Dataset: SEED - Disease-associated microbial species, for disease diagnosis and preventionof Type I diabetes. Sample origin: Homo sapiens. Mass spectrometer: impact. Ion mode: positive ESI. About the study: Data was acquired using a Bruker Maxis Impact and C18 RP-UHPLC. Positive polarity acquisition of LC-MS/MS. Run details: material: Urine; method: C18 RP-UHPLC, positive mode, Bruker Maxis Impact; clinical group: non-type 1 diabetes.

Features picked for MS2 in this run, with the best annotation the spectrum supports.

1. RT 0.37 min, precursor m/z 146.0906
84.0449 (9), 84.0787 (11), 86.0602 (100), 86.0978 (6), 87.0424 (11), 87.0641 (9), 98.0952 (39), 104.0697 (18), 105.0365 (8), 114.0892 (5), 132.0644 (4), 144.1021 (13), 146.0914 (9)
Likely formula C5H11N3O2 ([M+H]+, ion C5H12N3O2+). Estimated probability 0.97.
Structure candidates for C5H11N3O2 [M+H]+, most likely first: 4-guanidinobutanoic acid, NC(N)=NCCCC(=O)O (35%) | 4-(hydrazinylmethylideneamino)butanoic acid, NN=CNCCCC(=O)O (7%) | something else (58%)

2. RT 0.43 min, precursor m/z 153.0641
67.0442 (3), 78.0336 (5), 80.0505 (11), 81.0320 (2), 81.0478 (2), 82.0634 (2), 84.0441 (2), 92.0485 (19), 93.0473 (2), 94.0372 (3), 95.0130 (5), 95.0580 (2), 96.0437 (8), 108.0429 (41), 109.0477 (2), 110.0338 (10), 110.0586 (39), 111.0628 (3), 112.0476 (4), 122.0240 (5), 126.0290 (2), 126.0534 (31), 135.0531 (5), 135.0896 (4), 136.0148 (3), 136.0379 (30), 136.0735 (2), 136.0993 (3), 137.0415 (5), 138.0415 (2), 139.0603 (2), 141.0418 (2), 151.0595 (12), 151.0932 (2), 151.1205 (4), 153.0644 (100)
Best structure, with high confidence: N1-Methyl-2-pyridone-5-carboxamide, Cn1cc(C(N)=O)ccc1=O (C7H8N2O2, [M+H]+). Estimated probability 0.96.
Structure candidates for C7H8N2O2 [M+H]+, most likely first: N1-Methyl-2-pyridone-5-carboxamide, Cn1cc(C(N)=O)ccc1=O (96%) | something else (4%)

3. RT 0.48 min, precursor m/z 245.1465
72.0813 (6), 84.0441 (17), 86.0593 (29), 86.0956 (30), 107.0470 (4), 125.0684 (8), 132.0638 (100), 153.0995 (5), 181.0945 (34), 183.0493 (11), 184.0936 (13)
Likely formula C11H20N2O4 ([M+H]+, ion C11H21N2O4+). Estimated probability 0.97.
Structure candidates for C11H20N2O4 [M+H]+, most likely first: isoleucyl-hydroxyproline, CCC(C)C(N)C(=O)N1CC(O)CC1C(=O)O (15%) | CC(C)CC(N)C(=O)N1CC(O)CC1C(=O)O (11%) | something else (74%)

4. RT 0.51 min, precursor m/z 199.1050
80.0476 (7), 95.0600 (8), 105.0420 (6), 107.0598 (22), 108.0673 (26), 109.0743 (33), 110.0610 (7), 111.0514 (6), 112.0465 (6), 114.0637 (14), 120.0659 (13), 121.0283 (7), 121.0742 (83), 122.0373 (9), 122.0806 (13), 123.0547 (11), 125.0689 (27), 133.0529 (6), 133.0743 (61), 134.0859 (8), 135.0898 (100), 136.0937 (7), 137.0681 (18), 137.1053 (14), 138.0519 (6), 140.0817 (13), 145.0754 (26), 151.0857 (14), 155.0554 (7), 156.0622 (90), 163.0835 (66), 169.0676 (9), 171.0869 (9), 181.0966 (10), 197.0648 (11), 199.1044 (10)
Likely formula C9H14N2O3 ([M+H]+, ion C9H15N2O3+). Estimated probability 0.98.
Structure candidates for C9H14N2O3 [M+H]+, most likely first: 2-Methyl-3-(2',3',4'-trihydroxybutyl)pyrazine, Cc1nccnc1CC(O)C(O)CO (41%) | 4-(6-methylpyrazin-2-yl)butane-1,2,3-triol, Cc1cncc(CC(O)C(O)CO)n1 (10%) | something else (49%)

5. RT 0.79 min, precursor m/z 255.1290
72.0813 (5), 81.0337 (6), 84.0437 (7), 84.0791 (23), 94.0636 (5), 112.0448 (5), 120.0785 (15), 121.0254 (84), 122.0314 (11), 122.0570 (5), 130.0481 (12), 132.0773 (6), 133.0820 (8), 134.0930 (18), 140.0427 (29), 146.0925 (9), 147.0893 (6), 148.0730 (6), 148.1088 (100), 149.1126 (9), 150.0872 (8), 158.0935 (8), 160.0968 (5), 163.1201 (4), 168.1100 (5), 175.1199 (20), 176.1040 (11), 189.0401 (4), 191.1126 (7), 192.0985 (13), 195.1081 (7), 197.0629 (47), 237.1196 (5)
Unassigned.

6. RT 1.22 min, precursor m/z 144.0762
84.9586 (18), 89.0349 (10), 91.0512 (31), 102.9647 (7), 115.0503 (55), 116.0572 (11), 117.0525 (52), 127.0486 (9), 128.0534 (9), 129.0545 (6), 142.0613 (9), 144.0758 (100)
Fragment formulas: 115.0503 C4H7N2O2+, 91.0512 C2H7N2O2+. Ion C5H10N3O2+; neutral C5H9N3O2, RDBE 3; structure open.

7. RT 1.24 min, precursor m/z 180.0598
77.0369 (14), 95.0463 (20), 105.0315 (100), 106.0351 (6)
C8H10N3S+ fits the precursor and fragments; [M+H]+ of C8H9N3S. Structure not assigned.

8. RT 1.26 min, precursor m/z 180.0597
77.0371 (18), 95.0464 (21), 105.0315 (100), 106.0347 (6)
C8H10N3S+ fits the precursor and fragments; [M+H]+ of C8H9N3S. Structure not assigned.
